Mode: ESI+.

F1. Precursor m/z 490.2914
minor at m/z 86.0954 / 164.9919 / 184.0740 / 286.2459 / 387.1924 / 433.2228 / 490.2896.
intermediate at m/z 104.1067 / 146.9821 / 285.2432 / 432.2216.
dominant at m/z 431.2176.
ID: [M+Na]+ of C22H46NO7P. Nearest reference: LPC 14:0; the fit is partial. Retention 357 s.
Peaks:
  m/z 490.2896 C22H46NNaO7P+ precursor
  m/z 431.2176 C19H37NaO7P+ loss of C3H9N
  m/z 285.2432 C17H33O3+
  m/z 146.9821 C2H5NaO4P+
  m/z 104.1067 C5H14NO+
  m/z 86.0954 C5H12N+

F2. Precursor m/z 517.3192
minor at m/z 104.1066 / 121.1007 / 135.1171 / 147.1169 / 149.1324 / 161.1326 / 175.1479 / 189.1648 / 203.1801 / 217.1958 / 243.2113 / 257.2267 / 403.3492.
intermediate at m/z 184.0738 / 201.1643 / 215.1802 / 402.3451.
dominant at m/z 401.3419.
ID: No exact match. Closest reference: CARP toxin, CC(CCCC(CO)COS(=O)(=O)O)C1CCC2C3C(O)CC4CC(O)CCC4(C)C3CC(O)C12C ([M+H-H2O]+ 515.3037), shifted by +2.0157 (+H2). That gives C27H49O7S+. Treat the relationship as a lead only. Retention 362 s.
Peaks:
  m/z 401.3419 C24H49O2S+
  m/z 257.2267 C19H29+
  m/z 243.2113 C18H27+
  m/z 217.1958 C16H25+
  m/z 215.1802 C16H23+
  m/z 203.1801 C15H23+
  m/z 201.1643 C15H21+
  m/z 175.1479 C13H19+
  m/z 161.1326 C12H17+
  m/z 149.1324 C11H17+
  m/z 147.1169 C11H15+
  m/z 135.1171 C10H15+
  m/z 121.1007 C9H13+

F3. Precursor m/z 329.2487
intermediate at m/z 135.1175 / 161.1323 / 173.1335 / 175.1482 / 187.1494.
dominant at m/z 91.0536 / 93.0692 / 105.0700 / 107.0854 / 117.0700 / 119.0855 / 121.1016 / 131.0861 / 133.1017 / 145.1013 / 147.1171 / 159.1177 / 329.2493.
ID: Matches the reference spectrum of FA 22:6: C22H32O2, ion [M+H]+. (fatty acid). Retention 478 s.
Peaks:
  m/z 329.2493 C22H33O2+ precursor
  m/z 175.1482 C13H19+
  m/z 161.1323 C12H17+
  m/z 147.1171 C11H15+
  m/z 145.1013 C11H13+
  m/z 135.1175 C10H15+
  m/z 133.1017 C10H13+
  m/z 131.0861 C10H11+
  m/z 121.1016 C9H13+
  m/z 119.0855 C9H11+
  m/z 117.0700 C9H9+
  m/z 107.0854 C8H11+
  m/z 105.0700 C8H9+
  m/z 93.0692 C7H9+
  m/z 91.0536 C7H7+

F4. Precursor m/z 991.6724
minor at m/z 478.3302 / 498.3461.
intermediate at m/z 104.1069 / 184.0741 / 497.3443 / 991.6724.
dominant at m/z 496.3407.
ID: The ion is C48H101N2O14P2+. Likely class: Glycerophospholipids. Retention 390 s.
Peaks:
  m/z 991.6724 C48H101N2O14P2+ precursor
  m/z 184.0741 C5H15NO4P+
  m/z 104.1069 C5H14NO+

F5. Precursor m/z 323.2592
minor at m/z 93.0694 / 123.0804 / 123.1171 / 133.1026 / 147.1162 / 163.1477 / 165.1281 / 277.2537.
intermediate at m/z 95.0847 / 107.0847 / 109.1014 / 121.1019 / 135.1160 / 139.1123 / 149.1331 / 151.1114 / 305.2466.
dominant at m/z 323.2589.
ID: C20H35O3+; most likely C20H34O3 as [M+H]+. No structure assigned. Retention 491 s.
Peaks:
  m/z 323.2589 C20H35O3+ precursor
  m/z 305.2466 C20H33O2+ loss of H2O
  m/z 277.2537 C19H33O+ loss of CH2O2
  m/z 165.1281 C11H17O+
  m/z 163.1477 C12H19+
  m/z 151.1114 C10H15O+
  m/z 149.1331 C11H17+
  m/z 147.1162 C11H15+
  m/z 139.1123 C9H15O+
  m/z 135.1160 C10H15+
  m/z 123.1171 C9H15+
  m/z 123.0804 C8H11O+
  m/z 121.1019 C9H13+
  m/z 109.1014 C8H13+
  m/z 107.0847 C8H11+
  m/z 95.0847 C7H11+
  m/z 93.0694 C7H9+
Structure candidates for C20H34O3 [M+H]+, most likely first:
  CCCc1oc(CCCCCCCCCCC(=O)O)c(C)c1C (0.47)
  CC1=C(CCC(C)CCCC(C)CC(=O)O)C(C)(C)CCC1=O (0.04)
  other (0.49)

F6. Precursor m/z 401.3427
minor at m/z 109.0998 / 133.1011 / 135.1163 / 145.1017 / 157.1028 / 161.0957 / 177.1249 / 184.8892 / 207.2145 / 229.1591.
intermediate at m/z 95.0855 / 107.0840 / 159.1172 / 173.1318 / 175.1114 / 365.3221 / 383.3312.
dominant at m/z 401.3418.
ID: C27H45O2+; most likely C27H44O2 as [M+H]+. No structure assigned. Likely class: Steroids and steroid derivatives. Retention 552 s.
Peaks:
  m/z 401.3418 C27H45O2+ precursor
  m/z 383.3312 C27H43O+ loss of H2O
  m/z 229.1591 C16H21O+
  m/z 175.1114 C12H15O+
  m/z 173.1318 C13H17+
  m/z 161.0957 C11H13O+
  m/z 159.1172 C12H15+
  m/z 145.1017 C11H13+
  m/z 135.1163 C10H15+
  m/z 133.1011 C10H13+
  m/z 95.0855 C7H11+
Structure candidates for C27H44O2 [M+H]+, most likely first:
  7-Oxocholesterol, CC(C)CCCC(C)C1CCC2C3C(=O)C=C4CC(O)CCC4(C)C3CCC12C (0.30)
  CC(C)CCCC(C)C1CCC2C3C(C=O)=C4CC(O)CCC4(C)C3CCC12C (0.05)
  alfacalcidol, C=C1C(=CC=C2CCCC3(C)C2CCC3C(C)CCCC(C)C)CC(O)CC1O (0.05)
  other (0.60)

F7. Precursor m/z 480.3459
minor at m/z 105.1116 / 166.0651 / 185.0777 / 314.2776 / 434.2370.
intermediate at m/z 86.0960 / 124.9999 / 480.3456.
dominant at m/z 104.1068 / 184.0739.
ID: The ion is C24H51NO6P+. Retention 385 s.
Peaks:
  m/z 480.3456 C24H51NO6P+ precursor
  m/z 184.0739 C5H15NO4P+
  m/z 124.9999 C2H6O4P+
  m/z 104.1068 C5H14NO+
  m/z 86.0960 C5H12N+

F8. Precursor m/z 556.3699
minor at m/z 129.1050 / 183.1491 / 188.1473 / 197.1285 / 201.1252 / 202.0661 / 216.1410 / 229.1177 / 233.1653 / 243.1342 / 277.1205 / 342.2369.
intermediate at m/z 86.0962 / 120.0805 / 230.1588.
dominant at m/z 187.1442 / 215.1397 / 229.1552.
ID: C27H50N5O7+; most likely C27H49N5O7 as [M+H]+. No structure assigned. Likely class: Polypeptides. Retention 264 s.
Peaks:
  m/z 342.2369 C17H32N3O4+
  m/z 243.1342 C11H19N2O4+
  m/z 233.1653 C14H21N2O+
  m/z 229.1552 C11H21N2O3+
  m/z 229.1177 C10H17N2O4+
  m/z 215.1397 C10H19N2O3+
  m/z 202.0661 C3H12N3O7+
  m/z 197.1285 C10H17N2O2+
  m/z 187.1442 C9H19N2O2+
  m/z 183.1491 C10H19N2O+
  m/z 86.0962 C5H12N+

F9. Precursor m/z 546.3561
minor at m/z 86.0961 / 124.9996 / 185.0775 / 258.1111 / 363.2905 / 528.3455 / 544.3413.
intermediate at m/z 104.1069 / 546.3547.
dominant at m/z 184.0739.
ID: Level 3: LPC 20:3 | C28H52NO7P | [M+H]+. Retention 391 s.
Peaks:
  m/z 546.3547 C28H53NO7P+ precursor
  m/z 184.0739 C5H15NO4P+
  m/z 124.9996 C2H6O4P+
  m/z 104.1069 C5H14NO+
  m/z 86.0961 C5H12N+

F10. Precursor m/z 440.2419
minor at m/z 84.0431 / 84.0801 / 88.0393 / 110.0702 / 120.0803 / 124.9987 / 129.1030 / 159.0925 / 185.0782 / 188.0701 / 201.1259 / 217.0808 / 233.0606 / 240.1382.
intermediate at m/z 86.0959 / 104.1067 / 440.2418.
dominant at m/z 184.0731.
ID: Lipid PC 11:0 (C19H38NO8P, [M+H]+); chains and positions are not fixed. Retention 273 s.
Peaks:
  m/z 440.2418 C19H39NO8P+ precursor
  m/z 188.0701 C11H10NO2+
  m/z 184.0731 C5H15NO4P+
  m/z 124.9987 C2H6O4P+
  m/z 104.1067 C5H14NO+
  m/z 86.0959 C5H12N+
  m/z 84.0801 C5H10N+

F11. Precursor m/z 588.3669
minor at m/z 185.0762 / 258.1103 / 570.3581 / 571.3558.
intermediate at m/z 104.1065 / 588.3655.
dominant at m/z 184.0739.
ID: Lipid PC 22:3 (C30H54NO8P, [M+H]+); chains and positions are not fixed. Retention 351 s.
Peaks:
  m/z 588.3655 C30H55NO8P+ precursor
  m/z 184.0739 C5H15NO4P+
  m/z 104.1065 C5H14NO+

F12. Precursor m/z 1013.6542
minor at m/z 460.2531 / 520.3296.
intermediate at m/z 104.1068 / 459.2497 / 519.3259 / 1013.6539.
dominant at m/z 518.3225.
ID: The ion is C48H100N2NaO14P2+. Likely class: Glycerophospholipids. Retention 390 s.
Peaks:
  m/z 1013.6539 C48H100N2NaO14P2+ precursor
  m/z 104.1068 C5H14NO+

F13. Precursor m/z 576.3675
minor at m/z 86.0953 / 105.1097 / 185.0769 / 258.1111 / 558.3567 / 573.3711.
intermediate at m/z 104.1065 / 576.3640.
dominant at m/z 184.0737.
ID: Level 3: related to LPC 18:2, with +C3H4O (+56.0262 Da). Likely C29H54NO8P, observed as [M+H]+. Retention 404 s.
Peaks:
  m/z 576.3640 C29H55NO8P+ precursor
  m/z 558.3567 C29H53NO7P+ loss of H2O
  m/z 184.0737 C5H15NO4P+
  m/z 104.1065 C5H14NO+
  m/z 86.0953 C5H12N+

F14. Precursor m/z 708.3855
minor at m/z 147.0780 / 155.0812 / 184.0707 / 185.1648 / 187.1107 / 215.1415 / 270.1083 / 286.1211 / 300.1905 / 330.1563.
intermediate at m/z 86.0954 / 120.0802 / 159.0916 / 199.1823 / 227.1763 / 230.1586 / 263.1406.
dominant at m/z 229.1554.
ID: C41H48F2N7O2+ fits the precursor and fragments; [M+H]+ of C41H47F2N7O2. Structure not assigned. Retention 279 s.
Peaks:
  m/z 229.1554 C9H18FN6+
  m/z 227.1763 C12H23N2O2+
  m/z 185.1648 C10H21N2O+
  m/z 155.0812 C7H11N2O2+
  m/z 86.0954 C5H12N+

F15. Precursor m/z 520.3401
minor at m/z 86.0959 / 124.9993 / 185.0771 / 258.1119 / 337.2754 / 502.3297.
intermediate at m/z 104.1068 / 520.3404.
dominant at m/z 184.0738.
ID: Level 3: LPC 18:2 | C26H50NO7P | [M+H]+. Retention 378 s.
Peaks:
  m/z 520.3404 C26H51NO7P+ precursor
  m/z 502.3297 C26H49NO6P+ loss of H2O
  m/z 184.0738 C5H15NO4P+
  m/z 124.9993 C2H6O4P+
  m/z 104.1068 C5H14NO+
  m/z 86.0959 C5H12N+

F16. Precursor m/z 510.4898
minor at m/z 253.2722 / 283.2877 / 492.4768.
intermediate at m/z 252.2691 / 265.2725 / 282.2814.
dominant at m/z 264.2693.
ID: Lipid Cer 18:1;O2/14:0 (C32H63NO3, [M+H]+), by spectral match. Retention 624 s.
Peaks:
  m/z 492.4768 C32H62NO2+ loss of H2O
  m/z 264.2693 C18H34N+
  m/z 252.2691 C17H34N+

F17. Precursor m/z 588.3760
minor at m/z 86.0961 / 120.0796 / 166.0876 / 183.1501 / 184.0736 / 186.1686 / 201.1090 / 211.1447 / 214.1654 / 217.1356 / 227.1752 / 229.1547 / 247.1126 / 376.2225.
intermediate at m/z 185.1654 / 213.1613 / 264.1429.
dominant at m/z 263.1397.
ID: C31H50N5O6+; most likely C31H49N5O6 as [M+H]+. No structure assigned. Likely class: Polypeptides. Retention 278 s.
Peaks:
  m/z 376.2225 C20H30N3O4+
  m/z 263.1397 C14H19N2O3+
  m/z 229.1547 C11H21N2O3+
  m/z 185.1654 C10H21N2O+
  m/z 86.0961 C5H12N+
Structure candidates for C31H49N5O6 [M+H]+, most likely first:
  CCC(C)C(NC(=O)C(N)C(C)C)C(=O)NC(C(=O)N1CCCC1C(=O)NC(Cc1ccccc1)C(=O)O)C(C)CC (in silico) (0.11)
  other (0.89)

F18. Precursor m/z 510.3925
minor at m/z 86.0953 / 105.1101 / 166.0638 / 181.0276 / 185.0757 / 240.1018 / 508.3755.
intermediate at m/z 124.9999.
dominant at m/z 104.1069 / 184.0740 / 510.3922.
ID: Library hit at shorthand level: LPC O-18:0 | C26H56NO6P | [M+H]+. Belongs to ether lysophosphatidylcholine. Retention 444 s.
Peaks:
  m/z 510.3922 C26H57NO6P+ precursor
  m/z 184.0740 C5H15NO4P+
  m/z 124.9999 C2H6O4P+
  m/z 104.1069 C5H14NO+
  m/z 86.0953 C5H12N+

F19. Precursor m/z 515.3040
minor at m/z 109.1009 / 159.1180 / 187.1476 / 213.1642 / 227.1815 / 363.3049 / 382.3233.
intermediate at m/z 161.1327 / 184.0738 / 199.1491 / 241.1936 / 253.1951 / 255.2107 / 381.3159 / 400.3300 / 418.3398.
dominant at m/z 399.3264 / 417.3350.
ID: The ion is best explained as C27H47O7S+. Retention 345 s.
Peaks:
  m/z 417.3350 C27H45O3+ loss of H2O4S
  m/z 399.3264 C24H47O2S+
  m/z 381.3159 C24H45OS+
  m/z 255.2107 C19H27+
  m/z 253.1951 C19H25+
  m/z 241.1936 C18H25+
  m/z 227.1815 C14H27S+
  m/z 213.1642 C16H21+
  m/z 187.1476 C14H19+
  m/z 184.0738 C9H12O4+•
  m/z 161.1327 C12H17+
  m/z 109.1009 C8H13+

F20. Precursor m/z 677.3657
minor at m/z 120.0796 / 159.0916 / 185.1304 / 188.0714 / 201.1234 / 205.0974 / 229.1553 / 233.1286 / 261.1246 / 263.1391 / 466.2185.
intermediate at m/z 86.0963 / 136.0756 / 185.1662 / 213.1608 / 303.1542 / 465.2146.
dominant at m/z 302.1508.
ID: C36H49N6O7+; most likely C36H48N6O7 as [M+H]+. No structure assigned. Retention 266 s.
Peaks:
  m/z 465.2146 C25H29N4O5+
  m/z 263.1391 C14H19N2O3+
  m/z 233.1286 C13H17N2O2+
  m/z 229.1553 C11H21N2O3+
  m/z 205.0974 C11H13N2O2+
  m/z 201.1234 C9H17N2O3+
  m/z 188.0714 C11H10NO2+
  m/z 159.0916 C10H11N2+
  m/z 136.0756 C8H10NO+
  m/z 86.0963 C5H12N+
Structure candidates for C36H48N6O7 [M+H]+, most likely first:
  CCC(C)C(N)C(=O)NC(C(=O)NC(Cc1ccc(O)cc1)C(=O)N1CCCC1C(=O)NC(Cc1c[nH]c2ccccc12)C(=O)O)C(C)C (0.20)
  CCC(C)C(NC(=O)C(N)C(C)C)C(=O)NC(Cc1ccc(O)cc1)C(=O)N1CCCC1C(=O)NC(Cc1c[nH]c2ccccc12)C(=O)O (in silico) (0.13)
  other (0.67)

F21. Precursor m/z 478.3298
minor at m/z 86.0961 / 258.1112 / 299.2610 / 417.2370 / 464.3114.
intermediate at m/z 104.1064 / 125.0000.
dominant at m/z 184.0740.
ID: The ion is C24H49NO6P+. Likely class: Glycerophospholipids. Retention 372 s.
Peaks:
  m/z 184.0740 C5H15NO4P+
  m/z 125.0000 C2H6O4P+
  m/z 104.1064 C5H14NO+
  m/z 86.0961 C5H12N+

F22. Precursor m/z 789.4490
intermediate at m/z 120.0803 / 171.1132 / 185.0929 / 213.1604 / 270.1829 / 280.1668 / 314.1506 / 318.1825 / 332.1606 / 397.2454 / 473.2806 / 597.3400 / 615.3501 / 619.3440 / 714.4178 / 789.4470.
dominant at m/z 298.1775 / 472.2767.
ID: C38H61N8O10+; most likely C38H60N8O10 as [M+H]+. No structure assigned. Retention 261 s.
Peaks:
  m/z 789.4470 C38H61N8O10+ precursor
  m/z 714.4178 C36H56N7O8+ loss of C2H5NO2
  m/z 472.2767 C21H38N5O7+
  m/z 298.1775 C15H20N7+
  m/z 213.1604 C11H21N2O2+
  m/z 171.1132 C8H15N2O2+

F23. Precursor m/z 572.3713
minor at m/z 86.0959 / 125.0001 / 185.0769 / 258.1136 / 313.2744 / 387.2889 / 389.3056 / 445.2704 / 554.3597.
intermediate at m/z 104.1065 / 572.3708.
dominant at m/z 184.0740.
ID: LPC 22:4, C30H54NO7P, [M+H]+; lysophosphatidylcholine by its class-specific fragments. Retention 405 s.
Peaks:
  m/z 572.3708 C30H55NO7P+ precursor
  m/z 184.0740 C5H15NO4P+
  m/z 125.0001 C2H6O4P+
  m/z 104.1065 C5H14NO+
  m/z 86.0959 C5H12N+

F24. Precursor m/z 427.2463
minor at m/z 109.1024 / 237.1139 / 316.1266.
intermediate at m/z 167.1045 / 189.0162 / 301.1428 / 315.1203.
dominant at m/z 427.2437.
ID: C24H36NaO5+; most likely C24H36O5 as [M+Na]+. No structure assigned. Likely class: Benzene and substituted derivatives. Retention 479 s.
Peaks:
  m/z 427.2437 C24H36NaO5+ precursor
  m/z 315.1203 C16H20NaO5+
  m/z 301.1428 C18H21O4+
  m/z 189.0162 C8H6NaO4+
  m/z 167.1045 C8H16NaO2+
Structure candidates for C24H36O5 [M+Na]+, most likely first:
  CCCCC(CC)COC(=O)c1ccccc1C(=O)OCC(CC)CCC(C)=O (in silico) (0.08)
  2-O-octanoyl 1-O-octyl benzene-1,2-dicarboxylate, CCCCCCCCOC(=O)c1ccccc1C(=O)OC(=O)CCCCCCC (0.05)
  other (0.87)

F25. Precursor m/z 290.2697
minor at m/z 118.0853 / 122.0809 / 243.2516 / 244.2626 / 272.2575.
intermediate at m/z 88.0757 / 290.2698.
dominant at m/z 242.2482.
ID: C16H36NO3+; most likely C16H35NO3 as [M+H]+. No structure assigned. Retention 320 s.
Peaks:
  m/z 290.2698 C16H36NO3+ precursor
  m/z 272.2575 C16H34NO2+ loss of H2O
  m/z 242.2482 C15H32NO+ loss of CH4O2
  m/z 122.0809 C4H12NO3+
  m/z 118.0853 C5H12NO2+
  m/z 88.0757 C4H10NO+
Structure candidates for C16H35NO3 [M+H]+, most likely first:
  N,N-bis(2-hydroxyethyl)dodecan-1-amine oxide, CCCCCCCCCCCC[N+]([O-])(CCO)CCO (0.46)
  other (0.54)

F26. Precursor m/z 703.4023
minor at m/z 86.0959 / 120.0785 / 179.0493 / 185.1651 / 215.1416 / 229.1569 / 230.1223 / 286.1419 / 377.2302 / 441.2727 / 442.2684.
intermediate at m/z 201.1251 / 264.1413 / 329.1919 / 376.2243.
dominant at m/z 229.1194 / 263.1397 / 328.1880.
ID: C35H55N6O9+; most likely C35H54N6O9 as [M+H]+. No structure assigned. Retention 281 s.
Peaks:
  m/z 442.2684 C25H36N3O4+
  m/z 441.2727 C26H37N2O4+
  m/z 263.1397 C14H19N2O3+
  m/z 229.1194 C11H13N6+
  m/z 201.1251 C12H15N3+•
  m/z 185.1651 C10H21N2O+
  m/z 179.0493 C13H7O+
  m/z 86.0959 C5H12N+

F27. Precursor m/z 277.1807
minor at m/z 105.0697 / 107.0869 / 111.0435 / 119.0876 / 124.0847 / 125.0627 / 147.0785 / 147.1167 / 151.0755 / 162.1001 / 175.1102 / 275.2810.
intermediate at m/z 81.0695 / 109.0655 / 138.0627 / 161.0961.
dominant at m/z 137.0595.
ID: The ion is C17H25O3+. Retention 339 s.
Peaks:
  m/z 161.0961 C11H13O+
  m/z 151.0755 C9H11O2+
  m/z 147.1167 C11H15+
  m/z 137.0595 C8H9O2+
  m/z 111.0435 C6H7O2+
  m/z 109.0655 C7H9O+
  m/z 105.0697 C8H9+
  m/z 81.0695 C6H9+

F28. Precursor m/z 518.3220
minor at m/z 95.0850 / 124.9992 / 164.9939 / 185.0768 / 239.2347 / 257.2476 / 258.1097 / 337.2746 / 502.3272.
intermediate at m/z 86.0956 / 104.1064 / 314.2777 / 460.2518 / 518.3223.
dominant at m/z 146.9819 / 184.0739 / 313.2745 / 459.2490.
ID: The ion is C24H50NNaO7P+. Likely class: Glycerophospholipids. Retention 383 s.
Peaks:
  m/z 518.3223 C24H50NNaO7P+ precursor
  m/z 459.2490 C21H41NaO7P+ loss of C3H9N
  m/z 313.2745 C19H37O3+
  m/z 257.2476 C16H33O2+
  m/z 146.9819 C2H5NaO4P+
  m/z 104.1064 C5H14NO+
  m/z 86.0956 C5H12N+

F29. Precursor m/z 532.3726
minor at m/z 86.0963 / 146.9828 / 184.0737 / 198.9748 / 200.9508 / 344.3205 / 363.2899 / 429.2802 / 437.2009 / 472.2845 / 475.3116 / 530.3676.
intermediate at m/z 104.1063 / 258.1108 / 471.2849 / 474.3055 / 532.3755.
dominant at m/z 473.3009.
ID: Level 3: C26H56NO6P | [M+Na]+ | LPC O-18:0 or isomer. Retention 443 s.
Peaks:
  m/z 532.3755 C26H56NNaO6P+ precursor
  m/z 473.3009 C23H47NaO6P+ loss of C3H9N
  m/z 104.1063 C5H14NO+
  m/z 86.0963 C5H12N+

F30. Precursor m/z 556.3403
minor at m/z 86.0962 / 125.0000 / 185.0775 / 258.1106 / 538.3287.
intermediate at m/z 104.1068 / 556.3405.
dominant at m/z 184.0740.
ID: LPC 21:5, C29H50NO7P, [M+H]+; lysophosphatidylcholine by its class-specific fragments. Retention 376 s.
Peaks:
  m/z 556.3405 C29H51NO7P+ precursor
  m/z 184.0740 C5H15NO4P+
  m/z 125.0000 C2H6O4P+
  m/z 104.1068 C5H14NO+

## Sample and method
Organism or sample type: Kyphosus hawaiiensis
Mass spectrometer: maXis
Preparation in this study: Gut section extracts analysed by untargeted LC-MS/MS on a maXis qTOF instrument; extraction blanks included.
Material: pyloric caeca
Treatment: wild diet
Setting: wild-caught
Title: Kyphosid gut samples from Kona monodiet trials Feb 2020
